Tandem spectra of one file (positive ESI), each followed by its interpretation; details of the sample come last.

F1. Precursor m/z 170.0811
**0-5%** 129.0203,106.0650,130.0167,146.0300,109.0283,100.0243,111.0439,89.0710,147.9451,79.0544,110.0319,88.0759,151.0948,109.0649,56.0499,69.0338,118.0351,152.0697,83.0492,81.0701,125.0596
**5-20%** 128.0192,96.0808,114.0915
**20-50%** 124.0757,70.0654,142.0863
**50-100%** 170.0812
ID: The ion is C8H12NO3+. (p = 1.00). Eluted at 0.6 min.
Peak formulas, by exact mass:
56.0499 C3H6N+ (loss of C5H6O3)
69.0338 C4H5O+ (loss of C4H7NO2)
70.0654 C4H8N+ (loss of C4H4O3)
79.0544 C6H7+ (loss of C2H5NO3)
83.0492 C5H7O+ (loss of C3H5NO2)
88.0759 C4H10NO+ (loss of C4H2O2)
96.0808 C6H10N+ (loss of C2H2O3)
106.0650 C7H8N+ (loss of CH2O2 + H2O)
109.0283 C6H5O2+ (loss of C2H7NO)
109.0649 C7H9O+ (loss of CH3NO2)
111.0439 C6H7O2+ (loss of C2H5NO)
114.0915 C6H12NO+ (loss of C2O2)
124.0757 C7H10NO+ (loss of CH2O2)
142.0863 C7H12NO2+ (loss of CO)
152.0697 C8H10NO2+ (loss of H2O)
170.0812 C8H12NO3+ (precursor)
Possible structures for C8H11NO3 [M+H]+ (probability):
CC1OC(=O)C2CCCN2C1=O, p=13%
not listed, p=87%

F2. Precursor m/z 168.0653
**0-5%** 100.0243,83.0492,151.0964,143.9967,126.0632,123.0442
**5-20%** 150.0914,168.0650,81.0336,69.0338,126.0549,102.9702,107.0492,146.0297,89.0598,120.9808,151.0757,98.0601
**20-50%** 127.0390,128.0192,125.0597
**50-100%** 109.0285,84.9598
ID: The ion is C8H10NO3+. (p = 0.98). Eluted at 0.7 min.
Peak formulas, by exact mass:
69.0338 C4H5O+ (loss of C4H5NO2)
81.0336 C5H5O+ (loss of C3H5NO2)
98.0601 C5H8NO+ (loss of C3H2O2)
107.0492 C7H7O+ (loss of CH3NO2)
109.0285 C6H5O2+ (loss of C2H5NO)
125.0597 C7H9O2+ (loss of HNCO)
126.0549 C6H8NO2+ (loss of C2H2O)
127.0390 C6H7O3+ (loss of C2H3N)
168.0650 C8H10NO3+ (precursor)

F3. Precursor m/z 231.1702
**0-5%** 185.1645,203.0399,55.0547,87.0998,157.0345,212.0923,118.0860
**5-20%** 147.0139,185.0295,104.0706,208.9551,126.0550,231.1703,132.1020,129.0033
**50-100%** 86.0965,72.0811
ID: [M+H]+ of C11H22N2O3. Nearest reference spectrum ValylIsoleucine, CCC(C)C(NC(=O)C(N)C(C)C)C(=O)O; the fit is partial, so an isomer is as likely. Ambiguous: Leucylvaline (CC(C)CC(N)C(=O)NC(C(=O)O)C(C)C) fits too. (Organic acids and derivatives > Carboxylic acids and derivatives). Eluted at 0.9 min.
Peak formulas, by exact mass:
55.0547 C4H7+ (loss of C7H16N2O3)
72.0811 C4H10N+ (loss of C7H13NO3)
86.0965 C5H12N+ (loss of C6H11NO3)
132.1020 C6H14NO2+ (loss of C5H9NO)
185.1645 C10H21N2O+ (loss of CH2O2)
231.1703 C11H23N2O3+ (precursor)

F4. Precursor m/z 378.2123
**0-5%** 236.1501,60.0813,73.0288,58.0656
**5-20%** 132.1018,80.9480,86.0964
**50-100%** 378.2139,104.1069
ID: Best ion formula, uncertain: C17H32NO8+. This ion alone may not settle the call. (p = 0.72). Eluted at 1.4 min.
Peak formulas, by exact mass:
60.0813 C3H10N+
86.0964 C5H12N+
104.1069 C5H14NO+
132.1018 C6H14NO2+
236.1501 C10H22NO5+ (loss of C7H10O3)
378.2139 C17H32NO8+ (precursor)

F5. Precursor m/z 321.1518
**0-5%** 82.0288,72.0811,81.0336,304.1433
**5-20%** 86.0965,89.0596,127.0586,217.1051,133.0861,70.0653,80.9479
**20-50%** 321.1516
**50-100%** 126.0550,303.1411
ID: Best formula C10H20N6O6 as [M+H]+; not identified further. Eluted at 1.6 min.
Peak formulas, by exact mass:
70.0653 C4H8N+
72.0811 C4H10N+
81.0336 C5H5O+
82.0288 C4H4NO+
86.0965 C5H12N+
89.0596 C4H9O2+
126.0550 C6H8NO2+ (loss of C4H13N5O4)
217.1051 C6H13N6O3+ (loss of C4H8O3)
303.1411 C10H19N6O5+ (loss of H2O)
321.1516 C10H21N6O6+ (precursor)

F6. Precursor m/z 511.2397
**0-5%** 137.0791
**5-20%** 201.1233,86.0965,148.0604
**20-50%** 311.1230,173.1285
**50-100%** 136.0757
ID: Likely formula C23H34N4O9 ([M+H]+, ion C23H35N4O9+). Likely class: Polypeptides. (p = 0.98). Eluted at 1.6 min.
Peak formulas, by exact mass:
86.0965 C5H12N+
136.0757 C8H10NO+
148.0604 C5H10NO4+
173.1285 C8H17N2O2+
201.1233 C9H17N2O3+
311.1230 C14H19N2O6+

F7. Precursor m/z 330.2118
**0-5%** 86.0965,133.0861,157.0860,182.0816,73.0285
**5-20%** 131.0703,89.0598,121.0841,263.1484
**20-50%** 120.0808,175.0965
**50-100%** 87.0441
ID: The ion is C13H32NO8+. This ion alone may not settle the call. (p = 0.93). Eluted at 1.6 min.
Peak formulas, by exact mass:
86.0965 C5H12N+
87.0441 C4H7O2+
89.0598 C4H9O2+
120.0808 C8H10N+
131.0703 C6H11O3+ (loss of C7H21NO5)
175.0965 C8H15O4+ (loss of C5H17NO4)
263.1484 C12H23O6+ (loss of CH9NO2)

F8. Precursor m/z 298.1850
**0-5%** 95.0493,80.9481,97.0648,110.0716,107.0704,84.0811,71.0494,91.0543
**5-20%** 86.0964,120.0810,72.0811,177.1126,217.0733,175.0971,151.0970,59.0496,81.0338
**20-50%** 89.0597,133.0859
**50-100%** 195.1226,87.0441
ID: Likely formula C12H24O7 ([M+NH4]+, ion C12H28NO7+). (p = 0.94). Eluted at 1.7 min.
Peak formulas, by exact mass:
59.0496 C3H7O+
81.0338 C5H5O+
87.0441 C4H7O2+
89.0597 C4H9O2+
151.0970 C6H15O4+ (loss of C6H13NO3)
177.1126 C8H17O4+ (loss of C4H11NO3)
195.1226 C8H19O5+ (loss of C4H9NO2)
Possible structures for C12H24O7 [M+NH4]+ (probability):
O=CCOCCOCCOCCOCCOCCO, p=40%
COC(=O)CCOCCOCCOCCOCCO, p=4%
CC(C)(OCCOCCOCCOCCO)C(=O)O (in silico), p=3%
not listed, p=53%

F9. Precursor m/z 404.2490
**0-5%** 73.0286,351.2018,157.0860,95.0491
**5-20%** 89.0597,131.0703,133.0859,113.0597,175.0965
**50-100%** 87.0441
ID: The ion is C16H38NO10+. This ion alone may not settle the call. (p = 0.94). Eluted at 1.7 min.
Peak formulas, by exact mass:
73.0286 C3H5O2+
87.0441 C4H7O2+
89.0597 C4H9O2+
113.0597 C6H9O2+
131.0703 C6H11O3+
175.0965 C8H15O4+

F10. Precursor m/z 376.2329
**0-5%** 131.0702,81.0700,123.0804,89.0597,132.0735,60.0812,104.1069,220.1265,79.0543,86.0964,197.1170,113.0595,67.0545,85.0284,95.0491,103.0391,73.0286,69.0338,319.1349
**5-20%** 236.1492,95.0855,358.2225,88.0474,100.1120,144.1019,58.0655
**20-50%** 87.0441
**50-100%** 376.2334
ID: The ion is C18H34NO7+. (p = 0.93). Eluted at 1.7 min.
Peak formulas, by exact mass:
58.0655 C3H8N+
60.0812 C3H10N+
67.0545 C5H7+
69.0338 C4H5O+
73.0286 C3H5O2+
79.0543 C6H7+
81.0700 C6H9+
85.0284 C4H5O2+
86.0964 C5H12N+
87.0441 C4H7O2+
89.0597 C4H9O2+
95.0491 C6H7O+
95.0855 C7H11+
100.1120 C6H14N+
103.0391 C4H7O3+
104.1069 C5H14NO+
113.0595 C6H9O2+
123.0804 C8H11O+
131.0702 C6H11O3+
144.1019 C7H14NO2+
197.1170 C11H17O3+ (loss of C7H17NO4)
236.1492 C10H22NO5+ (loss of C8H12O2)
358.2225 C18H32NO6+ (loss of H2O)
376.2334 C18H34NO7+ (precursor)

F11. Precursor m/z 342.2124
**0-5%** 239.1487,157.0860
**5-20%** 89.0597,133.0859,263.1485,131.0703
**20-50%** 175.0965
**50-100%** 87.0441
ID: Likely formula C14H28O8 ([M+NH4]+, ion C14H32NO8+). (p = 0.99). Eluted at 1.9 min.
Peak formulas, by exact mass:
87.0441 C4H7O2+
89.0597 C4H9O2+
131.0703 C6H11O3+
175.0965 C8H15O4+ (loss of C6H17NO4)
239.1487 C10H23O6+ (loss of C4H9NO2)
263.1485 C12H23O6+ (loss of C2H9NO2)
Possible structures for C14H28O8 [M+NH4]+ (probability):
formylmethyl hexaethylene glycol, O=CCOCCOCCOCCOCCOCCOCCO, p=20%
O=C(O)CCCOCCOCCOCCOCCOCCO (in silico), p=4%
1,4,7,10,13,16-hexaoxacycloicosane-18,19-diol, OC1COCCOCCOCCOCCOCCOCC1O, p=4%
not listed, p=72%

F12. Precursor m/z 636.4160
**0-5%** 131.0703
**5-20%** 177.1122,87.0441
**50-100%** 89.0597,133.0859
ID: Likely formula C28H58O14 ([M+NH4]+, ion C28H62NO14+). Likely class: Organooxygen compounds. (p = 0.94). Eluted at 2.2 min.
Peak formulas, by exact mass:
87.0441 C4H7O2+
89.0597 C4H9O2+
131.0703 C6H11O3+
177.1122 C8H17O4+
Possible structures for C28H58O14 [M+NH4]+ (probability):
CCOCCOCCOCCOCCOCCOCCOCCOCCOCCOCCOCCOCCOCCO, p=19%
OCCOCCOCCOCCOCCOCCOCCCCOCCOCCOCCOCCOCCOCCO (in silico), p=13%
not listed, p=68%

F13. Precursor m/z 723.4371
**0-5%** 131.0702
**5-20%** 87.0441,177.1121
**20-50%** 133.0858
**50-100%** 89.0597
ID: C32H66O17, seen as [M+H]+; assigned to HO-PEG16-OH, OCCOCCOCCOCCOCCOCCOCCOCCOCCOCCOCCOCCOCCOCCOCCOCCO. Likely class: Organooxygen compounds. (p = 0.95). Eluted at 2.3 min.
Peak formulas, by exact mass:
87.0441 C4H7O2+
89.0597 C4H9O2+
131.0702 C6H11O3+
177.1121 C8H17O4+
Possible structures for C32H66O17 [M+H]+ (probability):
HO-PEG16-OH, OCCOCCOCCOCCOCCOCCOCCOCCOCCOCCOCCOCCOCCOCCOCCOCCO, p=95%
not listed, p=5%

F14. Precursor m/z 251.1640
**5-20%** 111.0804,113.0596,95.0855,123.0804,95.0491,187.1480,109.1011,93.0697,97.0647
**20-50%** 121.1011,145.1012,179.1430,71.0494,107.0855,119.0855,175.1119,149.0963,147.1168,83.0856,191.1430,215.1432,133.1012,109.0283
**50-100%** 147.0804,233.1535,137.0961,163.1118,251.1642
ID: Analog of 1-methyl-4-(6-methylhept-5-en-2-yl)-2,3-dioxabicyclo[2.2.2]oct-5-ene (CC(C)=CCCC(C)C12C=CC(C)(CC1)OO2); mass difference +13.9793, +O -H2. Formula C15H22O3, [M+H]+. The link is tentative. Eluted at 2.8 min.
Peak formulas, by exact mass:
71.0494 C4H7O+ (loss of C11H16O2)
83.0856 C6H11+ (loss of C9H12O3)
93.0697 C7H9+ (loss of C8H14O3)
95.0491 C6H7O+ (loss of C9H16O2)
95.0855 C7H11+ (loss of C8H12O3)
97.0647 C6H9O+ (loss of C9H14O2)
107.0855 C8H11+ (loss of C7H12O3)
109.0283 C6H5O2+ (loss of C9H18O)
109.1011 C8H13+ (loss of C7H10O3)
111.0804 C7H11O+ (loss of C8H12O2)
113.0596 C6H9O2+ (loss of C9H14O)
119.0855 C9H11+ (loss of C6H12O3)
121.1011 C9H13+ (loss of C6H10O3)
123.0804 C8H11O+ (loss of C7H12O2)
137.0961 C9H13O+ (loss of C6H10O2)
145.1012 C11H13+ (loss of C4H10O3)
147.0804 C10H11O+ (loss of C5H12O2)
147.1168 C11H15+ (loss of C4H8O3)
149.0963 C10H13O+ (loss of C5H10O2)
163.1118 C11H15O+ (loss of C4H8O2)
175.1119 C12H15O+ (loss of C3H8O2)
179.1430 C12H19O+ (loss of C3H4O2)
191.1430 C13H19O+ (loss of C2H4O2)
215.1432 C15H19O+ (loss of 2 H2O)
233.1535 C15H21O2+ (loss of H2O)
251.1642 C15H23O3+ (precursor)

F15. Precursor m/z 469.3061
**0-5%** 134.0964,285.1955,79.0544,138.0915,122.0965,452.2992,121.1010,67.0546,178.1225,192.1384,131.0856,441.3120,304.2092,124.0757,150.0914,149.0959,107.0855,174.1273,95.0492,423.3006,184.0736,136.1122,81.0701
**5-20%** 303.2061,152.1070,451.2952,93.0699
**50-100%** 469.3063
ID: The ion is C28H41N2O4+. (p = 0.99). Eluted at 2.8 min.
Peak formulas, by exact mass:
67.0546 C5H7+
79.0544 C6H7+
81.0701 C6H9+
93.0699 C7H9+
95.0492 C6H7O+
107.0855 C8H11+
121.1010 C9H13+
122.0965 C8H12N+
124.0757 C7H10NO+
131.0856 C10H11+
134.0964 C9H12N+
136.1122 C9H14N+
138.0915 C8H12NO+
149.0959 C10H13O+
150.0914 C9H12NO+
152.1070 C9H14NO+
174.1273 C12H16N+
178.1225 C11H16NO+
192.1384 C12H18NO+
285.1955 C18H25N2O+ (loss of C10H16O3)
303.2061 C18H27N2O2+ (loss of C10H14O2)
423.3006 C27H39N2O2+ (loss of CH2O2)
441.3120 C27H41N2O3+ (loss of CO)
451.2952 C28H39N2O3+ (loss of H2O)
469.3063 C28H41N2O4+ (precursor)

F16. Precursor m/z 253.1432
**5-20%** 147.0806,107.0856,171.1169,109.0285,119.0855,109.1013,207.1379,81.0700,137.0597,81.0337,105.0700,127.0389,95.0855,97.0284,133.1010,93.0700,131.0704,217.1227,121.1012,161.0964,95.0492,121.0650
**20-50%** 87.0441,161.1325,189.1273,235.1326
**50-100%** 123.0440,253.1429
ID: Likely formula C14H20O4 ([M+H]+, ion C14H21O4+). (p = 0.81). Eluted at 2.8 min.
Peak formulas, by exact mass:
81.0337 C5H5O+ (loss of C9H16O3)
81.0700 C6H9+ (loss of C8H12O4)
87.0441 C4H7O2+ (loss of C10H14O2)
93.0700 C7H9+ (loss of C7H12O4)
95.0492 C6H7O+ (loss of C8H14O3)
95.0855 C7H11+ (loss of C7H10O4)
97.0284 C5H5O2+ (loss of C9H16O2)
105.0700 C8H9+ (loss of C6H12O4)
107.0856 C8H11+ (loss of C6H10O4)
109.0285 C6H5O2+ (loss of C8H16O2)
109.1013 C8H13+ (loss of C6H8O4)
119.0855 C9H11+ (loss of C5H10O4)
121.0650 C8H9O+ (loss of C6H12O3)
121.1012 C9H13+ (loss of C5H8O4)
123.0440 C7H7O2+ (loss of C7H14O2)
127.0389 C6H7O3+ (loss of C8H14O)
131.0704 C6H11O3+ (loss of C8H10O)
137.0597 C8H9O2+ (loss of C6H12O2)
147.0806 C10H11O+ (loss of C4H10O3)
161.0964 C11H13O+ (loss of C3H8O3)
161.1325 C12H17+ (loss of C2H4O4)
171.1169 C13H15+ (loss of CH6O4)
189.1273 C13H17O+ (loss of CH2O2 + H2O)
207.1379 C13H19O2+ (loss of CH2O2)
217.1227 C14H17O2+ (loss of 2 H2O)
235.1326 C14H19O3+ (loss of H2O)
253.1429 C14H21O4+ (precursor)

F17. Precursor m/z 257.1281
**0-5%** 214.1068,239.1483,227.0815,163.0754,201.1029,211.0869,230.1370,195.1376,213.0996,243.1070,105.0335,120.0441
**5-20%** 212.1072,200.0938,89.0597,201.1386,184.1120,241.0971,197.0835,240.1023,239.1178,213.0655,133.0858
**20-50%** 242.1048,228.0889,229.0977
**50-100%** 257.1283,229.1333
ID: The ion is C15H17N2O2+. (p = 1.00). Eluted at 3.0 min.
Peak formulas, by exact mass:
163.0754 C10H11O2+ (loss of C5H6N2)
184.1120 C13H14N+ (loss of C2H3NO2)
197.0835 C13H11NO+•
200.0938 C12H12N2O+•
201.1029 C12H13N2O+ (loss of C3H4O)
201.1386 C13H17N2+ (loss of C2O2)
211.0869 C13H11N2O+ (loss of C2H6O)
212.1072 C14H14NO+ (loss of CH3NO)
213.0655 C12H9N2O2+ (loss of C3H8)
227.0815 C13H11N2O2+ (loss of C2H6)
228.0889 C13H12N2O2+•
229.0977 C13H13N2O2+ (loss of C2H4)
229.1333 C14H17N2O+ (loss of CO)
239.1178 C15H15N2O+ (loss of H2O)
240.1023 C15H14NO2+ (loss of NH3)
241.0971 C14H13N2O2+ (loss of CH4)
242.1048 C14H14N2O2+•
257.1283 C15H17N2O2+ (precursor)

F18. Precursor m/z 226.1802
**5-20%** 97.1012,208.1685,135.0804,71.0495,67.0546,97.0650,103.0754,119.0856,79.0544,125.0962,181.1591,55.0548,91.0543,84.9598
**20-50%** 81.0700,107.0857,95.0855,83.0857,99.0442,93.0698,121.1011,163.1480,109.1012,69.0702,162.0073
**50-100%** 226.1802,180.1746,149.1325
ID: The ion is C13H24NO2+. (p = 0.98). Eluted at 3.0 min.
Peak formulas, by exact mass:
55.0548 C4H7+ (loss of C9H17NO2)
67.0546 C5H7+ (loss of C8H17NO2)
69.0702 C5H9+ (loss of C8H15NO2)
71.0495 C4H7O+ (loss of C9H17NO)
79.0544 C6H7+ (loss of C7H17NO2)
81.0700 C6H9+ (loss of C7H15NO2)
83.0857 C6H11+ (loss of C7H13NO2)
91.0543 C7H7+ (loss of C6H17NO2)
93.0698 C7H9+ (loss of C6H15NO2)
95.0855 C7H11+ (loss of C6H13NO2)
97.0650 C6H9O+ (loss of C7H15NO)
97.1012 C7H13+ (loss of C6H11NO2)
99.0442 C5H7O2+ (loss of C8H17N)
103.0754 C5H11O2+ (loss of C8H13N)
107.0857 C8H11+ (loss of C5H13NO2)
109.1012 C8H13+ (loss of C5H11NO2)
119.0856 C9H11+ (loss of C4H13NO2)
121.1011 C9H13+ (loss of C4H11NO2)
125.0962 C8H13O+ (loss of C5H11NO)
149.1325 C11H17+ (loss of C2H7NO2)
163.1480 C12H19+ (loss of CH5NO2)
180.1746 C12H22N+ (loss of CH2O2)
181.1591 C12H21O+ (loss of CH3NO)
226.1802 C13H24NO2+ (precursor)

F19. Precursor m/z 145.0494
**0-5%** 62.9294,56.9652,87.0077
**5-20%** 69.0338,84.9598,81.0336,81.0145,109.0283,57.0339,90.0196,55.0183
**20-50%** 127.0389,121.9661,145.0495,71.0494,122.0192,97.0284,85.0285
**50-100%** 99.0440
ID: The ion is C6H9O4+. (p = 1.00). Eluted at 3.1 min.
Peak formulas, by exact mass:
55.0183 C3H3O+ (loss of C3H6O3)
57.0339 C3H5O+ (loss of C3H4O3)
69.0338 C4H5O+ (loss of C2H4O3)
71.0494 C4H7O+ (loss of C2H2O3)
81.0336 C5H5O+ (loss of CH2O2 + H2O)
85.0285 C4H5O2+ (loss of C2H4O2)
97.0284 C5H5O2+ (loss of CH4O2)
99.0440 C5H7O2+ (loss of CH2O2)
109.0283 C6H5O2+ (loss of 2 H2O)
127.0389 C6H7O3+ (loss of H2O)
145.0495 C6H9O4+ (precursor)

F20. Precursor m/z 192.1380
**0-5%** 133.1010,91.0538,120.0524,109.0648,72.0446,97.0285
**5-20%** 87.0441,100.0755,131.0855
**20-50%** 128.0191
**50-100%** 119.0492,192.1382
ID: The ion is C12H18NO+. Likely class: Benzene and substituted derivatives. (p = 1.00). Eluted at 3.2 min.
Peak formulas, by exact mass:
100.0755 C5H10NO+ (loss of C7H8)
119.0492 C8H7O+ (loss of C4H11N)
131.0855 C10H11+ (loss of C2H7NO)
192.1382 C12H18NO+ (precursor)

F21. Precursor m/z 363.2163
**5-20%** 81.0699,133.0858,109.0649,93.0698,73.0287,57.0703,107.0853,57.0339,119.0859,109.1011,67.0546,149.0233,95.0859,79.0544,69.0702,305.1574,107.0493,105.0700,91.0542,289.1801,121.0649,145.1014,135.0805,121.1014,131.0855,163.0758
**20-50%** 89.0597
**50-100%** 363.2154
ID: Likely formula C21H30O5 ([M+H]+, ion C21H31O5+). (p = 0.91). Eluted at 3.3 min.
Peak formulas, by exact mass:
57.0339 C3H5O+
57.0703 C4H9+
67.0546 C5H7+
69.0702 C5H9+
73.0287 C3H5O2+
79.0544 C6H7+
81.0699 C6H9+
91.0542 C7H7+
93.0698 C7H9+
95.0859 C7H11+
105.0700 C8H9+
107.0493 C7H7O+
107.0853 C8H11+
109.0649 C7H9O+
109.1011 C8H13+
119.0859 C9H11+
121.0649 C8H9O+
121.1014 C9H13+
131.0855 C10H11+
135.0805 C9H11O+
145.1014 C11H13+
149.0233 C8H5O3+
163.0758 C10H11O2+
289.1801 C18H25O3+ (loss of C3H6O2)
363.2154 C21H31O5+ (precursor)

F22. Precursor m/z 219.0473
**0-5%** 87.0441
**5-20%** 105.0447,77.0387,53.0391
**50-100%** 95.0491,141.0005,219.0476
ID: Putatively Diphenylsulfone (C12H10O2S, [M+H]+): O=S(=O)(c1ccccc1)c1ccccc1. Class: Benzenoids > Benzene and substituted derivatives. Eluted at 3.4 min.
Peak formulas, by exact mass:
53.0391 C4H5+ (loss of C8H6O2S)
77.0387 C6H5+ phenyl
95.0491 C6H7O+ (loss of C6H4OS)
141.0005 C6H5O2S+ (loss of C6H6)
219.0476 C12H11O2S+ (precursor)

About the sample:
Source given for the study: environmental samples
Instrument: Q Exactive
Preparation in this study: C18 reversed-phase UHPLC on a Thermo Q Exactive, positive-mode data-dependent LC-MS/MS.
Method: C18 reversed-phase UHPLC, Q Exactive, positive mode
Project: EMP 500 Metabolomics
Tags: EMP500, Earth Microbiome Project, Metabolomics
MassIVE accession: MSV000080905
